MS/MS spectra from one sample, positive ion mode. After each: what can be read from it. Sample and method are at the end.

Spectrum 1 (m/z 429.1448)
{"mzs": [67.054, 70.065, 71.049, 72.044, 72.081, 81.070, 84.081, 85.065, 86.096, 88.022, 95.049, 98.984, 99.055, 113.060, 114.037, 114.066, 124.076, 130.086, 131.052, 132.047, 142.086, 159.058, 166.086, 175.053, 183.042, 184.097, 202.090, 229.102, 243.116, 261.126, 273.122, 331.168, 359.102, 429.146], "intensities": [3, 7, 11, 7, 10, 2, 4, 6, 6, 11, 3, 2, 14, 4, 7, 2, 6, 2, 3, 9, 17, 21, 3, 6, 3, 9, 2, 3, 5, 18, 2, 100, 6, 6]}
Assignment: Likely formula C15H29N2O8PS ([M+H]+, ion C15H30N2O8PS+). Likely class: Carboxylic acids and derivatives. Confidence 0.97. RT = 264 s.
Ranked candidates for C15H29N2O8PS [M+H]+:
  butanoyl-4'-phosphopantetheine, CCCC(=O)SCCNC(=O)CCNC(=O)C(O)C(C)(C)COP(=O)(O)O (0.48)
  other (0.52)
Peaks:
  m/z 429.146 C15H30N2O8PS+ precursor
  m/z 359.102 C11H24N2O7PS+
  m/z 331.168 C15H27N2O4S+
  m/z 261.126 C11H21N2O3S+
  m/z 243.116 C11H19N2O2S+
  m/z 184.097 C9H14NO3+
  m/z 159.058 C6H11N2OS+
  m/z 142.086 C7H12NO2+
  m/z 132.047 C5H10NOS+
  m/z 124.076 C7H10NO+
  m/z 114.037 C5H8NS+
  m/z 99.055 C4H7N2O+
  m/z 88.022 C3H6NS+
  m/z 86.096 C5H12N+
  m/z 85.065 C5H9O+
  m/z 72.081 C4H10N+
  m/z 72.044 C3H6NO+
  m/z 71.049 C4H7O+
  m/z 70.065 C4H8N+

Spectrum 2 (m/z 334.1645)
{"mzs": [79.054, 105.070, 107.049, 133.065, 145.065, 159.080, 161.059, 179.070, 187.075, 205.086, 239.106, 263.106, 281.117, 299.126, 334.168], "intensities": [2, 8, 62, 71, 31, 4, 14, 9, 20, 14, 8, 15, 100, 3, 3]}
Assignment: Composition C18H24NO5+; not identified further. Confidence 1.00. RT = 267 s.
Peaks:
  m/z 334.168 C18H24NO5+ precursor
  m/z 281.117 C18H17O3+
  m/z 263.106 C18H15O2+
  m/z 239.106 C16H15O2+
  m/z 205.086 C12H13O3+
  m/z 187.075 C12H11O2+
  m/z 179.070 C10H11O3+
  m/z 161.059 C10H9O2+
  m/z 145.065 C10H9O+
  m/z 133.065 C9H9O+
  m/z 107.049 C7H7O+
  m/z 105.070 C8H9+

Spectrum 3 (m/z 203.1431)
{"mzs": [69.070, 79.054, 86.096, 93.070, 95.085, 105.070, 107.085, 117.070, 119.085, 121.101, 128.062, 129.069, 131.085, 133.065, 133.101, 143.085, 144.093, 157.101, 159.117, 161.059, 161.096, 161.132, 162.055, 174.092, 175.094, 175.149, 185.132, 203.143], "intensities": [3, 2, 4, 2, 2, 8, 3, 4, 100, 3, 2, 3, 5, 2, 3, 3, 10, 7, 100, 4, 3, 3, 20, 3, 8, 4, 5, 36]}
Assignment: Composition C14H19O+; not identified further. Confidence 0.99. RT = 265 s.
Peaks:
  m/z 203.143 C14H19O+ precursor
  m/z 185.132 C14H17+
  m/z 159.117 C12H15+
  m/z 157.101 C12H13+
  m/z 144.093 C11H12+•
  m/z 131.085 C10H11+
  m/z 119.085 C9H11+
  m/z 105.070 C8H9+

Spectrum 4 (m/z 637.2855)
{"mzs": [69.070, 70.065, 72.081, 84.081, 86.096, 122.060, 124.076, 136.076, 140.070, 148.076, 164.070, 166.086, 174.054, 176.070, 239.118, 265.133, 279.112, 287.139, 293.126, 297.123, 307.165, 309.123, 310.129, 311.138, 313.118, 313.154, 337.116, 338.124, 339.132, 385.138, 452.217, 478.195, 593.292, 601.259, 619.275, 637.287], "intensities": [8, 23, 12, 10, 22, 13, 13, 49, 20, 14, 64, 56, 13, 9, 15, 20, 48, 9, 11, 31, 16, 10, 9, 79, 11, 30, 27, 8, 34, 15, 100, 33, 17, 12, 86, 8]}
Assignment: Likely formula C33H40N4O9 ([M+H]+, ion C33H41N4O9+). Likely class: Tetrapyrroles and derivatives. Confidence 0.93. RT = 262 s.
Ranked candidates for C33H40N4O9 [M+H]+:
  CC1=C(CCC(=O)O)C(=Cc2[nH]c(CC3NC(=O)C(C(O)CO)=C3C)c(C)c2CCC(=O)O)N=C1C=C1NC(=O)C(C)=C1CCO (in silico) (0.06)
  Cc1c(C=O)[nH]c(Cc2[nH]c3c(c2C)C(=O)C(C(=O)O)C3c2[nH]c(CC3NC(=O)C(CO)C3C)c(C)c2CCC(=O)O)c1CCO (in silico) (0.05)
  other (0.89)
Peaks:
  m/z 637.287 C33H41N4O9+ precursor
  m/z 619.275 C33H39N4O8+
  m/z 478.195 C26H28N3O6+
  m/z 452.217 C25H30N3O5+
  m/z 385.138 C20H21N2O6+
  m/z 339.132 C19H19N2O4+
  m/z 338.124 C16H20NO7+
  m/z 337.116 C19H17N2O4+
  m/z 313.154 C18H21N2O3+
  m/z 313.118 C17H17N2O4+
  m/z 311.138 C18H19N2O3+
  m/z 310.129 C15H20NO6+
  m/z 309.123 C18H17N2O3+
  m/z 307.165 C16H23N2O4+
  m/z 297.123 C17H17N2O3+
  m/z 293.126 C15H19NO5+•
  m/z 287.139 C16H19N2O3+
  m/z 279.112 C17H15N2O2+
  m/z 265.133 C17H17N2O+
  m/z 239.118 C15H15N2O+
  m/z 176.070 C10H10NO2+
  m/z 174.054 C10H8NO2+
  m/z 166.086 C9H12NO2+
  m/z 164.070 C9H10NO2+
  m/z 148.076 C9H10NO+
  m/z 140.070 C7H10NO2+
  m/z 136.076 C8H10NO+
  m/z 124.076 C7H10NO+
  m/z 122.060 C7H8NO+
  m/z 86.096 C5H12N+
  m/z 84.081 C5H10N+
  m/z 72.081 C4H10N+
  m/z 70.065 C4H8N+
  m/z 69.070 C5H9+

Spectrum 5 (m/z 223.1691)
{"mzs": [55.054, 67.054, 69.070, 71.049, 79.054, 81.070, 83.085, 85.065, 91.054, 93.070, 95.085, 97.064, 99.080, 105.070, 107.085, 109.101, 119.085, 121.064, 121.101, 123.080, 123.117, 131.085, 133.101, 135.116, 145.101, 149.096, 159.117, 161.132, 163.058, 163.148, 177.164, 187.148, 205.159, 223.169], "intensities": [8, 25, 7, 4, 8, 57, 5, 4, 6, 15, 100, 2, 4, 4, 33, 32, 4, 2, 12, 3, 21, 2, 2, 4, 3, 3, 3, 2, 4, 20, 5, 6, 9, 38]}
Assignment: Composition C14H23O2+; not identified further. Confidence 1.00. RT = 266 s.
Peaks:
  m/z 223.169 C14H23O2+ precursor
  m/z 205.159 C14H21O+
  m/z 187.148 C14H19+
  m/z 177.164 C13H21+
  m/z 163.148 C12H19+
  m/z 123.117 C9H15+
  m/z 121.101 C9H13+
  m/z 109.101 C8H13+
  m/z 107.085 C8H11+
  m/z 105.070 C8H9+
  m/z 95.085 C7H11+
  m/z 93.070 C7H9+
  m/z 91.054 C7H7+
  m/z 83.085 C6H11+
  m/z 81.070 C6H9+
  m/z 79.054 C6H7+
  m/z 69.070 C5H9+
  m/z 67.054 C5H7+
  m/z 55.054 C4H7+

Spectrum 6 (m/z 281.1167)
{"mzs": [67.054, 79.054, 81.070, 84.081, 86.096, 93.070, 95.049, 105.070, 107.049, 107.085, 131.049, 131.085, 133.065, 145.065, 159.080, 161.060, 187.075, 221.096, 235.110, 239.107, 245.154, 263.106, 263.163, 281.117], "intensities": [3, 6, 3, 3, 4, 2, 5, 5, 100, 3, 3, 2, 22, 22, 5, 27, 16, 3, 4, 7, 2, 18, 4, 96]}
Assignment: Composition C18H17O3+; not identified further. Confidence 0.99. RT = 268 s.
Peaks:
  m/z 281.117 C18H17O3+ precursor
  m/z 263.106 C18H15O2+
  m/z 239.107 C16H15O2+
  m/z 187.075 C12H11O2+
  m/z 161.060 C10H9O2+
  m/z 159.080 C11H11O+
  m/z 145.065 C10H9O+
  m/z 133.065 C9H9O+
  m/z 107.049 C7H7O+
  m/z 105.070 C8H9+
  m/z 95.049 C6H7O+
  m/z 79.054 C6H7+

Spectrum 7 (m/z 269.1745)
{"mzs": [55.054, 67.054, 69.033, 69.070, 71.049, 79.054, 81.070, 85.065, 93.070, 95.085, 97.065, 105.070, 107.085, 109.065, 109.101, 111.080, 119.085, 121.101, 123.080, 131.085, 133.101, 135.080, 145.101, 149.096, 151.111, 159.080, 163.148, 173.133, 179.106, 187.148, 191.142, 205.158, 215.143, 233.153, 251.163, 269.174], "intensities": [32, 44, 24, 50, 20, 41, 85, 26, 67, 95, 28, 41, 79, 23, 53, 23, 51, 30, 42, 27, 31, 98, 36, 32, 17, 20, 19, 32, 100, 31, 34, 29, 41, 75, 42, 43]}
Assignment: Composition C15H25O4+; not identified further. Confidence 1.00. RT = 265 s.
Peaks:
  m/z 269.174 C15H25O4+ precursor
  m/z 251.163 C15H23O3+
  m/z 233.153 C15H21O2+
  m/z 215.143 C15H19O+
  m/z 205.158 C14H21O+
  m/z 191.142 C13H19O+
  m/z 187.148 C14H19+
  m/z 179.106 C11H15O2+
  m/z 173.133 C13H17+
  m/z 163.148 C12H19+
  m/z 151.111 C10H15O+
  m/z 149.096 C10H13O+
  m/z 145.101 C11H13+
  m/z 135.080 C9H11O+
  m/z 133.101 C10H13+
  m/z 131.085 C10H11+
  m/z 123.080 C8H11O+
  m/z 121.101 C9H13+
  m/z 119.085 C9H11+
  m/z 111.080 C7H11O+
  m/z 109.101 C8H13+
  m/z 109.065 C7H9O+
  m/z 107.085 C8H11+
  m/z 105.070 C8H9+
  m/z 97.065 C6H9O+
  m/z 95.085 C7H11+
  m/z 93.070 C7H9+
  m/z 85.065 C5H9O+
  m/z 81.070 C6H9+
  m/z 79.054 C6H7+
  m/z 71.049 C4H7O+
  m/z 69.070 C5H9+
  m/z 69.033 C4H5O+
  m/z 67.054 C5H7+
  m/z 55.054 C4H7+

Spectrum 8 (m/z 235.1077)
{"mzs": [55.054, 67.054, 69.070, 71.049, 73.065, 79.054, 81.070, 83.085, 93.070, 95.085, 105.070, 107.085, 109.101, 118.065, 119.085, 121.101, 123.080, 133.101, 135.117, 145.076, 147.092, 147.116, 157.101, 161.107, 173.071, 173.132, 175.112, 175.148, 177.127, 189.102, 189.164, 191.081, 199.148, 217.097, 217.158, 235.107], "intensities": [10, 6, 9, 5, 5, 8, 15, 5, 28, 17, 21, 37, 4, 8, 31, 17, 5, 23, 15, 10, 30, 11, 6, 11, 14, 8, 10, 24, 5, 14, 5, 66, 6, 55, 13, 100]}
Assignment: Ion formula probably C12H15N2O3+. Confidence 0.88. RT = 265 s.
Peaks:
  m/z 235.107 C12H15N2O3+ precursor
  m/z 217.097 C12H13N2O2+
  m/z 191.081 C10H11N2O2+
  m/z 189.102 C11H13N2O+
  m/z 173.071 C10H9N2O+
  m/z 161.107 C10H13N2+
  m/z 147.116 C11H15+
  m/z 147.092 C9H11N2+
  m/z 145.076 C9H9N2+
  m/z 135.117 C10H15+
  m/z 133.101 C10H13+
  m/z 123.080 C8H11O+
  m/z 121.101 C9H13+
  m/z 119.085 C9H11+
  m/z 118.065 C8H8N+
  m/z 109.101 C8H13+
  m/z 107.085 C8H11+
  m/z 105.070 C8H9+
  m/z 95.085 C7H11+
  m/z 93.070 C7H9+
  m/z 83.085 C6H11+
  m/z 81.070 C6H9+
  m/z 79.054 C6H7+
  m/z 73.065 C4H9O+
  m/z 71.049 C4H7O+
  m/z 69.070 C5H9+
  m/z 67.054 C5H7+
  m/z 55.054 C4H7+

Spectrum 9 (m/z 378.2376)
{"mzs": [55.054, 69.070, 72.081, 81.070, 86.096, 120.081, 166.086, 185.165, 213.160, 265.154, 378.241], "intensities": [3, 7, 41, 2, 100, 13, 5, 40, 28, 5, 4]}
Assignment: Likely formula C20H31N3O4 ([M+H]+, ion C20H32N3O4+). Likely class: Polypeptides. Confidence 1.00. RT = 262 s.
Ranked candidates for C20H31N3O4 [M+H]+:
  Ile-Val-Phe, CCC(C)C(N)C(=O)NC(C(=O)NC(Cc1ccccc1)C(=O)O)C(C)C (0.44)
  Leu-Val-Phe, CC(C)CC(N)C(=O)NC(C(=O)NC(Cc1ccccc1)C(=O)O)C(C)C (0.04)
  Val-Ile-Phe, CCC(C)C(NC(=O)C(N)C(C)C)C(=O)NC(Cc1ccccc1)C(=O)O (0.03)
  other (0.49)
Peaks:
  m/z 378.241 C20H32N3O4+ precursor
  m/z 265.154 C14H21N2O3+
  m/z 213.160 C11H21N2O2+
  m/z 185.165 C10H21N2O+
  m/z 166.086 C9H12NO2+
  m/z 120.081 C8H10N+
  m/z 86.096 C5H12N+
  m/z 72.081 C4H10N+
  m/z 69.070 C5H9+

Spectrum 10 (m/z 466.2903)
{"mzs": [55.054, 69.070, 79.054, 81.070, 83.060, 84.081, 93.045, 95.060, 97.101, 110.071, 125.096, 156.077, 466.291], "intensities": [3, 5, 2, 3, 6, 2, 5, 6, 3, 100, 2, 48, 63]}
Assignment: Ion formula probably C24H40N3O6+. Likely class: Carboxylic acids and derivatives. Confidence 0.64. RT = 270 s.
Peaks:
  m/z 466.291 C24H40N3O6+ precursor
  m/z 156.077 C6H10N3O2+
  m/z 110.071 C5H8N3+
  m/z 95.060 C5H7N2+
  m/z 93.045 C5H5N2+
  m/z 83.060 C4H7N2+
  m/z 69.070 C5H9+

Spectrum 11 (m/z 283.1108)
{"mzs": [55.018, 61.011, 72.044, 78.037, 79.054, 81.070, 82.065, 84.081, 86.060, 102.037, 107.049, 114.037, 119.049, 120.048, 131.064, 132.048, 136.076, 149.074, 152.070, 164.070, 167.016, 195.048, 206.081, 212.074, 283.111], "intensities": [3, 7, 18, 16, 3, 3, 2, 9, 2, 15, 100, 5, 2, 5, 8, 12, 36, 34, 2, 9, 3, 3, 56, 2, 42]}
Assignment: Likely formula C13H18N2O3S ([M+H]+, ion C13H19N2O3S+). Confidence 0.99. RT = 270 s.
Ranked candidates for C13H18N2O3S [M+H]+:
  O=C(CCN=C(O)Cc1ccc(O)cc1)NCCS (in silico) (0.12)
  other (0.88)
Peaks:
  m/z 283.111 C13H19N2O3S+ precursor
  m/z 206.081 C11H12NO3+
  m/z 164.070 C9H10NO2+
  m/z 149.074 C5H13N2OS+
  m/z 136.076 C8H10NO+
  m/z 132.048 C5H10NOS+
  m/z 131.064 C5H11N2S+
  m/z 120.048 C4H10NOS+
  m/z 114.037 C5H8NS+
  m/z 107.049 C7H7O+
  m/z 102.037 C4H8NS+
  m/z 84.081 C5H10N+
  m/z 78.037 C2H8NS+
  m/z 72.044 C3H6NO+
  m/z 61.011 C2H5S+

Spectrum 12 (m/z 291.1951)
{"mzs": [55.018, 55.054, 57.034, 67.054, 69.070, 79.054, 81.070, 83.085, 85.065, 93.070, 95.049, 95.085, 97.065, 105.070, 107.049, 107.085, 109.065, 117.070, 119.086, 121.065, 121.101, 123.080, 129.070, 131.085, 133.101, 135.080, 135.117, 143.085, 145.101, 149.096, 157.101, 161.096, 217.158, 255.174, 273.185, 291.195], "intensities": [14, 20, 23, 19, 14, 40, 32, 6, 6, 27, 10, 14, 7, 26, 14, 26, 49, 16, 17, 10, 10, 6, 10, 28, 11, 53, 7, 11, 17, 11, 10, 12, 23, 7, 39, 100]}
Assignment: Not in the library, but it fragments like FA 18:4;O offset by -2.0157 = -H2. Ion C18H27O3+, neutral C18H26O3. Likely change: two fewer hydrogens (one more ring or double bond). The formula is firmer than the structure. RT = 263 s.
Peaks:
  m/z 291.195 C18H27O3+ precursor
  m/z 273.185 C18H25O2+
  m/z 255.174 C18H23O+
  m/z 161.096 C11H13O+
  m/z 157.101 C12H13+
  m/z 149.096 C10H13O+
  m/z 145.101 C11H13+
  m/z 143.085 C11H11+
  m/z 135.117 C10H15+
  m/z 135.080 C9H11O+
  m/z 133.101 C10H13+
  m/z 131.085 C10H11+
  m/z 129.070 C10H9+
  m/z 123.080 C8H11O+
  m/z 121.101 C9H13+
  m/z 121.065 C8H9O+
  m/z 119.086 C9H11+
  m/z 117.070 C9H9+
  m/z 109.065 C7H9O+
  m/z 107.085 C8H11+
  m/z 107.049 C7H7O+
  m/z 105.070 C8H9+
  m/z 97.065 C6H9O+
  m/z 95.085 C7H11+
  m/z 95.049 C6H7O+
  m/z 93.070 C7H9+
  m/z 83.085 C6H11+
  m/z 81.070 C6H9+
  m/z 79.054 C6H7+
  m/z 69.070 C5H9+
  m/z 67.054 C5H7+
  m/z 55.054 C4H7+
  m/z 55.018 C3H3O+

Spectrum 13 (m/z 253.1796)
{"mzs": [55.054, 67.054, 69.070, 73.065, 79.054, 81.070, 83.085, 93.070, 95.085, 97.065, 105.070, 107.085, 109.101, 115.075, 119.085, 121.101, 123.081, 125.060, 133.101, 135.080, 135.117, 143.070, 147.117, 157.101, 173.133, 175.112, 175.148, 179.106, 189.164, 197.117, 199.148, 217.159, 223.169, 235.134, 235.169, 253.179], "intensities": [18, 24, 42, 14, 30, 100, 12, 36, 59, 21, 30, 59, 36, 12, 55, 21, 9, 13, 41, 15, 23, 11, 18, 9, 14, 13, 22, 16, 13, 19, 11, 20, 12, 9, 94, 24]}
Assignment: Composition C15H25O3+; not identified further. Confidence 1.00. RT = 264 s.
Peaks:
  m/z 253.179 C15H25O3+ precursor
  m/z 235.169 C15H23O2+
  m/z 223.169 C14H23O2+
  m/z 217.159 C15H21O+
  m/z 199.148 C15H19+
  m/z 197.117 C11H17O3+
  m/z 189.164 C14H21+
  m/z 179.106 C11H15O2+
  m/z 175.148 C13H19+
  m/z 175.112 C12H15O+
  m/z 173.133 C13H17+
  m/z 157.101 C12H13+
  m/z 147.117 C11H15+
  m/z 143.070 C7H11O3+
  m/z 135.117 C10H15+
  m/z 135.080 C9H11O+
  m/z 133.101 C10H13+
  m/z 125.060 C7H9O2+
  m/z 123.081 C8H11O+
  m/z 121.101 C9H13+
  m/z 119.085 C9H11+
  m/z 115.075 C6H11O2+
  m/z 109.101 C8H13+
  m/z 107.085 C8H11+
  m/z 105.070 C8H9+
  m/z 97.065 C6H9O+
  m/z 95.085 C7H11+
  m/z 93.070 C7H9+
  m/z 83.085 C6H11+
  m/z 81.070 C6H9+
  m/z 79.054 C6H7+
  m/z 73.065 C4H9O+
  m/z 69.070 C5H9+
  m/z 67.054 C5H7+
  m/z 55.054 C4H7+

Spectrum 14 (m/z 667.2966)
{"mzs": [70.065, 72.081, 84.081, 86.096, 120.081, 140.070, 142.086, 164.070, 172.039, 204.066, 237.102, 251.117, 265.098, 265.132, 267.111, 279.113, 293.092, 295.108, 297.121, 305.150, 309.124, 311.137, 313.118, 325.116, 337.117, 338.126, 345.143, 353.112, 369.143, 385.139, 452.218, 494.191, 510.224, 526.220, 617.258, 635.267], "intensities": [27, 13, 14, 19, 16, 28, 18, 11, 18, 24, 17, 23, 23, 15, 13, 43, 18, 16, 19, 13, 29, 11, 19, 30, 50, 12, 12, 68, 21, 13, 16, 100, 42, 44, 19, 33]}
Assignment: Likely formula C34H42N4O10 ([M+H]+, ion C34H43N4O10+). Confidence 0.92. RT = 262 s.
Peaks:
  m/z 635.267 C33H39N4O9+
  m/z 617.258 C33H37N4O8+
  m/z 510.224 C27H32N3O7+
  m/z 494.191 C26H28N3O7+
  m/z 452.218 C25H30N3O5+
  m/z 385.139 C20H21N2O6+
  m/z 369.143 C20H21N2O5+
  m/z 353.112 C19H17N2O5+
  m/z 345.143 C18H21N2O5+
  m/z 338.126 C19H18N2O4+•
  m/z 337.117 C19H17N2O4+
  m/z 325.116 C18H17N2O4+
  m/z 313.118 C17H17N2O4+
  m/z 311.137 C18H19N2O3+
  m/z 309.124 C18H17N2O3+
  m/z 305.150 C16H21N2O4+
  m/z 297.121 C14H19NO6+•
  m/z 295.108 C17H15N2O3+
  m/z 293.092 C17H13N2O3+
  m/z 279.113 C17H15N2O2+
  m/z 267.111 C16H15N2O2+
  m/z 265.132 C17H17N2O+
  m/z 265.098 C16H13N2O2+
  m/z 251.117 C16H15N2O+
  m/z 237.102 C15H13N2O+
  m/z 204.066 C11H10NO3+
  m/z 172.039 C10H6NO2+
  m/z 164.070 C9H10NO2+
  m/z 142.086 C7H12NO2+
  m/z 140.070 C7H10NO2+
  m/z 120.081 C8H10N+
  m/z 86.096 C5H12N+
  m/z 84.081 C5H10N+
  m/z 72.081 C4H10N+
  m/z 70.065 C4H8N+

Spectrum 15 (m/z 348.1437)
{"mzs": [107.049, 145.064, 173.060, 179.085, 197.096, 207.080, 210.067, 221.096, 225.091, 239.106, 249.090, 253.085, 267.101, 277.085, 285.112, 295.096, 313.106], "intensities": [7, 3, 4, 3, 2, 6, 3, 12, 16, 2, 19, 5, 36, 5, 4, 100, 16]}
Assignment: Composition C18H22NO6+; not identified further. Confidence 0.99. RT = 271 s.
Peaks:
  m/z 313.106 C18H17O5+
  m/z 295.096 C18H15O4+
  m/z 277.085 C18H13O3+
  m/z 267.101 C17H15O3+
  m/z 253.085 C16H13O3+
  m/z 249.090 C17H13O2+
  m/z 225.091 C15H13O2+
  m/z 221.096 C16H13O+
  m/z 207.080 C15H11O+
  m/z 107.049 C7H7O+

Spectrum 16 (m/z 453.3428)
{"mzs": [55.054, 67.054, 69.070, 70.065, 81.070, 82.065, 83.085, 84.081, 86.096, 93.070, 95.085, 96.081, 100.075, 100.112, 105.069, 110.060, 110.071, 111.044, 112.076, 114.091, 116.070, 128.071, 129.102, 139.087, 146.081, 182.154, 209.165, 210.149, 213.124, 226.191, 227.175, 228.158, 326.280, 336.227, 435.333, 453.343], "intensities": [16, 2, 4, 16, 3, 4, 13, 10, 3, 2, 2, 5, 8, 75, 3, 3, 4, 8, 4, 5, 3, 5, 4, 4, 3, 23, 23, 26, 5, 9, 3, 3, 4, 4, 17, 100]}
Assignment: Composition C24H45N4O4+; not identified further. Likely class: Lactams. Confidence 0.99. RT = 270 s.
Peaks:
  m/z 453.343 C24H45N4O4+ precursor
  m/z 435.333 C24H43N4O3+
  m/z 336.227 C18H30N3O3+
  m/z 326.280 C18H36N3O2+
  m/z 226.191 C12H24N3O+
  m/z 213.124 C10H17N2O3+
  m/z 210.149 C12H20NO2+
  m/z 209.165 C12H21N2O+
  m/z 182.154 C11H20NO+
  m/z 139.087 C7H11N2O+
  m/z 129.102 C6H13N2O+
  m/z 128.071 C6H10NO2+
  m/z 116.070 C5H10NO2+
  m/z 114.091 C6H12NO+
  m/z 112.076 C6H10NO+
  m/z 111.044 C6H7O2+
  m/z 110.071 C5H8N3+
  m/z 100.112 C6H14N+
  m/z 100.075 C5H10NO+
  m/z 96.081 C6H10N+
  m/z 84.081 C5H10N+
  m/z 83.085 C6H11+
  m/z 82.065 C5H8N+
  m/z 81.070 C6H9+
  m/z 70.065 C4H8N+
  m/z 69.070 C5H9+
  m/z 55.054 C4H7+

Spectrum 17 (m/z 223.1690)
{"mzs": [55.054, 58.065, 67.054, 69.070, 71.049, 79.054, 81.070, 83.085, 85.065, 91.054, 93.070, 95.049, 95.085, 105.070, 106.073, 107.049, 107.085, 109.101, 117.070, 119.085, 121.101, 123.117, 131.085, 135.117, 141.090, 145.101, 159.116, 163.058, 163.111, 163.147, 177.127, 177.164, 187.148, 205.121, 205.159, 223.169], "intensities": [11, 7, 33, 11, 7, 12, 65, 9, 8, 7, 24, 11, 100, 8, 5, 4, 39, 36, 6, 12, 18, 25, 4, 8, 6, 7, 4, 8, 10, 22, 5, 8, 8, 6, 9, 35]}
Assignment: Composition C14H23O2+; not identified further. Confidence 1.00. RT = 270 s.
Peaks:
  m/z 223.169 C14H23O2+ precursor
  m/z 205.159 C14H21O+
  m/z 187.148 C14H19+
  m/z 177.164 C13H21+
  m/z 177.127 C12H17O+
  m/z 163.147 C12H19+
  m/z 163.111 C11H15O+
  m/z 145.101 C11H13+
  m/z 141.090 C8H13O2+
  m/z 135.117 C10H15+
  m/z 123.117 C9H15+
  m/z 121.101 C9H13+
  m/z 119.085 C9H11+
  m/z 117.070 C9H9+
  m/z 109.101 C8H13+
  m/z 107.085 C8H11+
  m/z 107.049 C7H7O+
  m/z 105.070 C8H9+
  m/z 95.085 C7H11+
  m/z 95.049 C6H7O+
  m/z 93.070 C7H9+
  m/z 91.054 C7H7+
  m/z 85.065 C5H9O+
  m/z 83.085 C6H11+
  m/z 81.070 C6H9+
  m/z 79.054 C6H7+
  m/z 71.049 C4H7O+
  m/z 69.070 C5H9+
  m/z 67.054 C5H7+
  m/z 55.054 C4H7+

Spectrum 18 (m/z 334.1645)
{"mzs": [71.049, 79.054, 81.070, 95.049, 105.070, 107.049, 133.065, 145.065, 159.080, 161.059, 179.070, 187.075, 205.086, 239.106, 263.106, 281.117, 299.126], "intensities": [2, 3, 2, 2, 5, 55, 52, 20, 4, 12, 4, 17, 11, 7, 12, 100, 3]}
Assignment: Likely formula C18H20O5 ([M+NH4]+, ion C18H24NO5+). Confidence 0.99. RT = 270 s.
Peaks:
  m/z 281.117 C18H17O3+
  m/z 263.106 C18H15O2+
  m/z 239.106 C16H15O2+
  m/z 205.086 C12H13O3+
  m/z 187.075 C12H11O2+
  m/z 179.070 C10H11O3+
  m/z 161.059 C10H9O2+
  m/z 145.065 C10H9O+
  m/z 133.065 C9H9O+
  m/z 107.049 C7H7O+
  m/z 105.070 C8H9+

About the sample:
Organism or sample type: Mus musculus
Instrument: Q Exactive
Preparation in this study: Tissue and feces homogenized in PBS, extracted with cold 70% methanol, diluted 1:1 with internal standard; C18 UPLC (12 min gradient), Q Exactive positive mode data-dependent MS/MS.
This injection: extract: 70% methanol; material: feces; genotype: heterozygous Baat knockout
Study: BAAT knockout mouse metabolome
